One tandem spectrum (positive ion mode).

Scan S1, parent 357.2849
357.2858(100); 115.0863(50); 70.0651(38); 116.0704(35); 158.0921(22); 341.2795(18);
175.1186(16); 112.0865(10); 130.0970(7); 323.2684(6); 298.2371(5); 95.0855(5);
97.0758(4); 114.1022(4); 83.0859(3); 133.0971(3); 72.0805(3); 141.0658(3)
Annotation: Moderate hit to Arg-C12:0, CCCCCCCCCCCC(=O)NC(CCCN=C(N)N)C(=O)O; C18H36N4O3 as [M+H]+. The formula is firmer than the structure. Chain, branch and double-bond positions are not determined. Eluted at 9.0 min.
Peak assignments: m/z 70.0651 C4H8N+; m/z 72.0805 C4H10N+; m/z 83.0859 C6H11+; m/z 95.0855 C7H11+; m/z 97.0758 C5H9N2+; m/z 112.0865 C5H10N3+; m/z 114.1022 C5H12N3+; m/z 115.0863 C5H11N2O+; m/z 116.0704 C5H10NO2+; m/z 130.0970 C5H12N3O+; m/z 133.0971 C5H13N2O2+; m/z 141.0658 C6H9N2O2+; m/z 158.0921 C6H12N3O2+; m/z 175.1186 C6H15N4O2+; m/z 298.2371 C17H32NO3+ loss of CH5N3; m/z 357.2858 C18H37N4O3+ (precursor)

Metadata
Sample origin: Burkholderia
Acquired on: impact
Strain: Burkholderia multivorans CF-2
Medium: LB
Extract: solid-phase extraction
Time: 48 h
Dataset: Burkholderia trimethoprim LB
Repository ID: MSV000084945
